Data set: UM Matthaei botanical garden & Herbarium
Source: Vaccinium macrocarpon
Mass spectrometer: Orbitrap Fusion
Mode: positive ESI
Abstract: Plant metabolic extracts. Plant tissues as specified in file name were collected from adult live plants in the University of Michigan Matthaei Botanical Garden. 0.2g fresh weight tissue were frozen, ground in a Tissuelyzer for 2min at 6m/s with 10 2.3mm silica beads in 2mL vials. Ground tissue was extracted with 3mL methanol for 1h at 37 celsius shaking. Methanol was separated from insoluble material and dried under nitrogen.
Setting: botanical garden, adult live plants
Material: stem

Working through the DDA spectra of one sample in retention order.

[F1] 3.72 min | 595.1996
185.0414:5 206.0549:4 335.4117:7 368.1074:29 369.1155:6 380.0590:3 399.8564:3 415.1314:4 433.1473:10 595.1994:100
Peaks explained: 433.1473 C20H26NaO9+, 369.1155 C15H22NaO9+, 185.0414 C6H10NaO5+. Likely formula C26H36O14 ([M+Na]+, ion C26H36NaO14+). Likely class: Lignan glycosides. Confidence 0.95.

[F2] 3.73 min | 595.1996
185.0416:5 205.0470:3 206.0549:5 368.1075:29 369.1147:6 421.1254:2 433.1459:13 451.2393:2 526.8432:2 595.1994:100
Likely formula C26H36O14 ([M+Na]+, ion C26H36NaO14+). Likely class: Lignan glycosides. Confidence 0.98.

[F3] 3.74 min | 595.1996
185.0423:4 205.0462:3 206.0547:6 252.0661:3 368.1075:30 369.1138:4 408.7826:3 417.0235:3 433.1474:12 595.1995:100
Likely formula C26H36O14 ([M+Na]+, ion C26H36NaO14+). Likely class: Lignan glycosides. Confidence 0.98.

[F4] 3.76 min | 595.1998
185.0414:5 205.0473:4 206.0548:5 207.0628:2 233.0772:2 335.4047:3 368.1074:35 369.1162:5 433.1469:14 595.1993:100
Peaks explained: 433.1469 C20H26NaO9+, 185.0414 C6H10NaO5+. Likely formula C26H36O14 ([M+Na]+, ion C26H36NaO14+). Confidence 0.98.

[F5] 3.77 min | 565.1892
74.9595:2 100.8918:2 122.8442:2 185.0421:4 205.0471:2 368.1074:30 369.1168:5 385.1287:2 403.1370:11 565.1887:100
Likely formula C25H34O13 ([M+Na]+, ion C25H34NaO13+). Confidence 0.97.
Chance of each structure for C25H34O13 [M+Na]+: COc1cc(C(O)C(CO)Oc2c(O)cc(CCCO)cc2OC2OC(CO)C(O)C(O)C2O)ccc1O (13%) | not listed (87%)

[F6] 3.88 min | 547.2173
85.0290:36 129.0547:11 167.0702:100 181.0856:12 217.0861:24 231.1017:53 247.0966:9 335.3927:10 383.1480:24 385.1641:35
Fragments: 385.1641 C22H25O6+, 383.1480 C22H23O6+, 231.1017 C14H15O3+, 217.0861 C13H13O3+, 167.0702 C9H11O3+, 85.0290 C4H5O2+. The ion is C28H35O11+. Confidence 0.99.

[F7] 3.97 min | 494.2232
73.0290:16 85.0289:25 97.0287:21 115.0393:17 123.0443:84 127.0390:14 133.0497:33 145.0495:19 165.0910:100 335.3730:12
Likely formula C21H32O12 ([M+NH4]+, ion C21H36NO12+). Confidence 0.98.

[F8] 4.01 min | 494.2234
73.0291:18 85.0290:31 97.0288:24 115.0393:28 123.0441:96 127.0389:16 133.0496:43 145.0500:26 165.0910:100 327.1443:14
Likely formula C21H32O12 ([M+NH4]+, ion C21H36NO12+). Confidence 0.98.

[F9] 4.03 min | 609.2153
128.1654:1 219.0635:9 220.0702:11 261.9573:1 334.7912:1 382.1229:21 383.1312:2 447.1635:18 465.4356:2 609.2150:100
Likely formula C27H38O14 ([M+Na]+, ion C27H38NaO14+). Likely class: Lignan glycosides. Confidence 0.99.
Chance of each structure for C27H38O14 [M+Na]+: COc1cc(C(O)C(CO)Oc2c(OC)cc(CCCO)cc2OC2OC(CO)C(O)C(O)C2O)cc(OC)c1O (in silico) (8%) | COc1cc(C(C)O)cc(OC)c1OC(CO)C(O)c1cc(OC)c(OC2OC(CO)C(O)C(O)C2O)c(OC)c1 (in silico) (6%) | not listed (86%)

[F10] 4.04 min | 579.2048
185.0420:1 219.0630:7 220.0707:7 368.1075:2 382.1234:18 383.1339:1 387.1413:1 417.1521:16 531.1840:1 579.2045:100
Likely formula C26H36O13 ([M+Na]+, ion C26H36NaO13+). Likely class: Lignan glycosides. Confidence 0.98.

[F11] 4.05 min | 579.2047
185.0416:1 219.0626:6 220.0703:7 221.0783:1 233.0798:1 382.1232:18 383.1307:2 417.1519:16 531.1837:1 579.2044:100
Main product ions: 417.1519 C20H26NaO8+, 383.1307 C16H24NaO9+, 221.0783 C10H14NaO4+, 219.0626 C10H12NaO4+, 185.0416 C6H10NaO5+. Likely formula C26H36O13 ([M+Na]+, ion C26H36NaO13+). Likely class: Lignan glycosides. Confidence 0.98.

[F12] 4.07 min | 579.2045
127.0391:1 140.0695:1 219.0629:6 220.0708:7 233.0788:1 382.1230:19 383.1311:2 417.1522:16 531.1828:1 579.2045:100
Main product ions: 417.1522 C20H26NaO8+, 219.0629 C10H12NaO4+. Likely formula C26H36O13 ([M+Na]+, ion C26H36NaO13+). Likely class: Lignan glycosides. Confidence 0.98.

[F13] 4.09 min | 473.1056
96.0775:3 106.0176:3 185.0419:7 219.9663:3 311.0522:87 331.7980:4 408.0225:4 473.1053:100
Assigned ions: 311.0522 C15H12NaO6+, 185.0419 C6H10NaO5+. The ion is C21H22NaO11+. Confidence 0.96.
Chance of each structure for C21H22O11 [M+Na]+: Hovetrichoside C, O=C1c2c(OC3OC(CO)C(O)C(O)C3O)cc(O)cc2OC1(O)Cc1ccc(O)cc1 (12%) | Maesopsin 6-glucopyranoside, O=C1c2c(O)cc(OC3OC(CO)C(O)C(O)C3O)cc2OC1(O)Cc1ccc(O)cc1 (4%) | not listed (84%)

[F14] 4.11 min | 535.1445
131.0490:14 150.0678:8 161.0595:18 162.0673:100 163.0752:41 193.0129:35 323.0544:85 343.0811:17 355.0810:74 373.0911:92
Likely formula C25H26O13 ([M+H]+, ion C25H27O13+). Likely class: Coumarinolignans. Confidence 0.99.

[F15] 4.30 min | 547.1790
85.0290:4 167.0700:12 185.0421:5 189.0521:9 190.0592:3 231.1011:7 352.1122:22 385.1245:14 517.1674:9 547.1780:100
Likely formula C25H32O12 ([M+Na]+, ion C25H32NaO12+). Confidence 0.95.
Chance of each structure for C25H32O12 [M+Na]+: COc1cc(C(=O)C(CO)Oc2ccc(CCCO)cc2OC2OC(CO)C(O)C(O)C2O)ccc1O (in silico) (17%) | not listed (83%)

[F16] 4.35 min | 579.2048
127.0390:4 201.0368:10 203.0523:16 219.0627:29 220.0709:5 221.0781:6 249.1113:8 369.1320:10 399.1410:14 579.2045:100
Likely formula C26H36O13 ([M+Na]+, ion C26H36NaO13+). Confidence 0.98.

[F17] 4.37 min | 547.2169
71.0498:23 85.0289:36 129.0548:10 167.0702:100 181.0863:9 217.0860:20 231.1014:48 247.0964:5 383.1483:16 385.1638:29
The ion is C28H35O11+. Confidence 0.99.

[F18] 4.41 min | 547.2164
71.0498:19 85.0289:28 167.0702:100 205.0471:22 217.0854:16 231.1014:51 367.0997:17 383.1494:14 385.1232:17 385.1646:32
The ion is C28H35O11+. Confidence 0.99.

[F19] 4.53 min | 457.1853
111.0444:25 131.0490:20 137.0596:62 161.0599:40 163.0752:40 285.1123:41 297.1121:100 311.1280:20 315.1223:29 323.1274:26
Main product ions: 297.1121 C18H17O4+, 285.1123 C17H17O4+, 161.0599 C10H9O2+, 137.0596 C8H9O2+. The ion is C25H29O8+. Confidence 0.93.

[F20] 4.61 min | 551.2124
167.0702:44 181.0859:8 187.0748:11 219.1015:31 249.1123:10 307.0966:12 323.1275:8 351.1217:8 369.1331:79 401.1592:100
Fragment formulas: 401.1592 C22H25O7+, 369.1331 C21H21O6+, 249.1123 C14H17O4+, 219.1015 C13H15O3+, 187.0748 C12H11O2+, 167.0702 C9H11O3+. The ion is C27H35O12+. Confidence 0.99.
Chance of each structure for C27H34O12 [M+H]+: COc1cc(C2OCC3C(c4cc(OC)c(OC5OCC(O)C(O)C5O)c(OC)c4)OCC23)cc(OC)c1O (10%) | not listed (90%)

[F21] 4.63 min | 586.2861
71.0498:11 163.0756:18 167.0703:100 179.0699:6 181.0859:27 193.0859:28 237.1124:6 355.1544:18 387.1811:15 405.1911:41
Likely formula C28H40O12 ([M+NH4]+, ion C28H44NO12+). Likely class: Lignan glycosides. Confidence 0.98.
Chance of each structure for C28H40O12 [M+NH4]+: COc1cc(CC(CO)C(COC2OC(C)C(O)C(O)C2O)Cc2cc(OC)c(O)c(OC)c2)cc(OC)c1O (45%) | not listed (55%)

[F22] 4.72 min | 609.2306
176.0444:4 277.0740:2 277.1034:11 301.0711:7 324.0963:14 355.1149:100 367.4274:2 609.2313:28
Main product ions: 355.1149 C18H20NaO6+, 301.0711 C16H13O6+. Likely formula C31H38O11 ([M+Na]+, ion C31H38NaO11+). Confidence 0.96.

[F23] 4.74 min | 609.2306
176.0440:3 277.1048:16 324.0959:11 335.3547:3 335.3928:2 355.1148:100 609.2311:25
Fragments: 355.1148 C18H20NaO6+, 277.1048 C13H18NaO5+. Likely formula C31H38O11 ([M+Na]+, ion C31H38NaO11+). Confidence 0.97.

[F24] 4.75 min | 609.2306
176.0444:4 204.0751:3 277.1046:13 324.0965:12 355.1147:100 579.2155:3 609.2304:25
Main product ions: 355.1147 C18H20NaO6+, 277.1046 C13H18NaO5+. Likely formula C31H38O11 ([M+Na]+, ion C31H38NaO11+). Confidence 0.97.

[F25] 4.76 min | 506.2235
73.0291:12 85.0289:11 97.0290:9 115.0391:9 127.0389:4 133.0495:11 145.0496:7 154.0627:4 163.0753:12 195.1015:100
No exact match. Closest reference: Gaultherin, COC(=O)c1ccccc1OC1OC(COC2OCC(O)C(O)C2O)C(O)C(O)C1O ([M+NH4]+ 464.1763), shifted by +42.0470 (+C3H6). So [M+NH4]+ of C22H32O12. The formula is firmer than the structure.

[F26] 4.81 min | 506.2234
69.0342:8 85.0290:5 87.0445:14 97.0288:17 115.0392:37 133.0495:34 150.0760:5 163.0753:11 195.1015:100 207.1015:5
Peaks explained: 195.1015 C11H15O3+, 115.0392 C5H7O3+. Likely formula C22H32O12 ([M+NH4]+, ion C22H36NO12+). Likely class: Organooxygen compounds. Confidence 0.98.
Chance of each structure for C22H32O12 [M+NH4]+: C=CCc1cc(OC)c(OC2OC(COC3OCC(O)(CO)C3O)C(O)C(O)C2O)c(OC)c1 (in silico) (19%) | not listed (81%)

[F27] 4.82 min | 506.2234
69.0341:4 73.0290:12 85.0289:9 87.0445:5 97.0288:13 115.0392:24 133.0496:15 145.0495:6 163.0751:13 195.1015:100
Peaks explained: 195.1015 C11H15O3+, 115.0392 C5H7O3+. Level 3: related to the [M+NH4]+ ion of Gaultherin, COC(=O)c1ccccc1OC1OC(COC2OCC(O)C(O)C2O)C(O)C(O)C1O, with +C3H6 (+42.0470 Da). So [M+NH4]+ of C22H32O12. The scaffold is a hypothesis.

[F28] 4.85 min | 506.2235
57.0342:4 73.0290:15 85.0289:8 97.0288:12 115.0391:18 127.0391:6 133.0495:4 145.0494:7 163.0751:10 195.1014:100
Assigned ions: 195.1014 C11H15O3+, 115.0391 C5H7O3+, 97.0288 C5H5O2+, 73.0290 C3H5O2+. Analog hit: Gaultherin | COC(=O)c1ccccc1OC1OC(COC2OCC(O)C(O)C2O)C(O)C(O)C1O | [M+NH4]+ | delta +42.0470 | +C3H6. Likely C22H32O12, observed as [M+NH4]+. The link is tentative.

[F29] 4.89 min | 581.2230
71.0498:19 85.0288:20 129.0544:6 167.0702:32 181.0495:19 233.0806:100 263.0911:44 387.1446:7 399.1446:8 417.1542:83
Fragment formulas: 417.1542 C22H25O8+, 263.0911 C14H15O5+, 233.0806 C13H13O4+. Likely formula C28H36O13 ([M+H]+, ion C28H37O13+). Likely class: Lignan glycosides. Confidence 0.96.

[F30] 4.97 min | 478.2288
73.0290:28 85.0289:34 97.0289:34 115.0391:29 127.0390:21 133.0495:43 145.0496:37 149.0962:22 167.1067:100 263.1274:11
Assigned ions: 167.1067 C10H15O2+, 145.0496 C6H9O4+, 133.0495 C5H9O4+, 115.0391 C5H7O3+, 97.0289 C5H5O2+, 85.0289 C4H5O2+. Likely formula C21H32O11 ([M+NH4]+, ion C21H36NO11+). Confidence 0.99.
Chance of each structure for C21H32O11 [M+NH4]+: C=C(C)C1CC=C(C(=O)OC2OC(COC3OCC(O)C(O)C3O)C(O)C(O)C2O)CC1 (5%) | CC1(C)C2CC=C(C(=O)OC3OC(COC4OCC(O)C(O)C4O)C(O)C(O)C3O)C1C2 (5%) | not listed (90%)

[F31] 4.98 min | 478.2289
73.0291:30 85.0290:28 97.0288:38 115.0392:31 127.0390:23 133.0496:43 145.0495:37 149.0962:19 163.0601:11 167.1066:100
Likely formula C21H32O11 ([M+NH4]+, ion C21H36NO11+). Confidence 0.99.
Chance of each structure for C21H32O11 [M+NH4]+: C=C(C)C1CC=C(C(=O)OC2OC(COC3OCC(O)C(O)C3O)C(O)C(O)C2O)CC1 (5%) | CC1(C)C2CC=C(C(=O)OC3OC(COC4OCC(O)C(O)C4O)C(O)C(O)C3O)C1C2 (5%) | not listed (90%)

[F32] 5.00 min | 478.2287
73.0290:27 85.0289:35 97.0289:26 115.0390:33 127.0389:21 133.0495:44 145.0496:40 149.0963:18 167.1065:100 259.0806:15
Likely formula C21H32O11 ([M+NH4]+, ion C21H36NO11+). Confidence 0.98.
Chance of each structure for C21H32O11 [M+NH4]+: C=C(C)C1CC=C(C(=O)OC2OC(COC3OCC(O)C(O)C3O)C(O)C(O)C2O)CC1 (5%) | CC1(C)C2CC=C(C(=O)OC3OC(COC4OCC(O)C(O)C4O)C(O)C(O)C3O)C1C2 (5%) | not listed (90%)

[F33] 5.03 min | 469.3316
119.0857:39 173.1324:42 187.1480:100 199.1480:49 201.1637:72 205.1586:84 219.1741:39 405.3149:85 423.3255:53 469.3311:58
Level 3: related to the [M+H]+ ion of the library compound, C=C(C)C1CCC2(C(=O)O)CCC3(C)C(CCC4C5(C)CCC(=O)C(C)(C)C5C(O)CC43C)C12, with -H2 (-2.0157 Da). That gives C30H44O4 ([M+H]+). Most simply two fewer hydrogens (one more ring or double bond), position undetermined. Treat the relationship as a lead only.

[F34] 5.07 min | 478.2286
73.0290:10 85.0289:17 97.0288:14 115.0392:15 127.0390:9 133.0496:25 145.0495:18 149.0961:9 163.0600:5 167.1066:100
Fragments: 167.1066 C10H15O2+, 145.0495 C6H9O4+, 133.0496 C5H9O4+, 85.0289 C4H5O2+. Likely formula C21H32O11 ([M+NH4]+, ion C21H36NO11+). Confidence 1.00.
Chance of each structure for C21H32O11 [M+NH4]+: C=C(C)C1CC=C(C(=O)OC2OC(COC3OCC(O)C(O)C3O)C(O)C(O)C2O)CC1 (5%) | CC1(C)C2CC=C(C(=O)OC3OC(COC4OCC(O)C(O)C4O)C(O)C(O)C3O)C1C2 (5%) | not listed (90%)

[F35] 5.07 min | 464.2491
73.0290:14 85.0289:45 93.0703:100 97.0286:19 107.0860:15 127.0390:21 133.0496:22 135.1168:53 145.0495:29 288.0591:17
Main product ions: 135.1168 C10H15+, 93.0703 C7H9+. Level 2: [(1S,5R)-6,6-Dimethylbicyclo[3.1.1]hept-2-en-2-yl]methyl 6-O-alpha-L-arabinopyranosyl-beta-D-glucopyranoside | C21H34O10 | [M+NH4]+ | CC1(C)C2CC=C(COC3OC(COC4OCC(O)C(O)C4O)C(O)C(O)C3O)C1C2 No standard was run, so an isomer is possible. (Lipids and lipid-like molecules > Prenol lipids)

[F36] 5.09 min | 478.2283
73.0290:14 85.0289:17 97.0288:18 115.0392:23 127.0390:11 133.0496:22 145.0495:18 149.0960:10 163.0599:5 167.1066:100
Peaks explained: 167.1066 C10H15O2+, 145.0495 C6H9O4+, 133.0496 C5H9O4+, 115.0392 C5H7O3+, 97.0288 C5H5O2+, 85.0289 C4H5O2+. Likely formula C21H32O11 ([M+NH4]+, ion C21H36NO11+). Confidence 1.00.
Chance of each structure for C21H32O11 [M+NH4]+: C=C(C)C1CC=C(C(=O)OC2OC(COC3OCC(O)C(O)C3O)C(O)C(O)C2O)CC1 (5%) | CC1(C)C2CC=C(C(=O)OC3OC(COC4OCC(O)C(O)C4O)C(O)C(O)C3O)C1C2 (5%) | not listed (90%)

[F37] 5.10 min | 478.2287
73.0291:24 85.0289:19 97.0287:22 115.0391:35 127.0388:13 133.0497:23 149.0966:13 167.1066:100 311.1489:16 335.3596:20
Likely formula C21H32O11 ([M+NH4]+, ion C21H36NO11+). Confidence 0.98.
Chance of each structure for C21H32O11 [M+NH4]+: C=C(C)C1CC=C(C(=O)OC2OC(COC3OCC(O)C(O)C3O)C(O)C(O)C2O)CC1 (5%) | CC1(C)C2CC=C(C(=O)OC3OC(COC4OCC(O)C(O)C4O)C(O)C(O)C3O)C1C2 (5%) | not listed (90%)

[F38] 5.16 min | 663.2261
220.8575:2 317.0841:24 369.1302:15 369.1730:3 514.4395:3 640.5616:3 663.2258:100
The ion is C30H40NaO15+. Confidence 0.95.
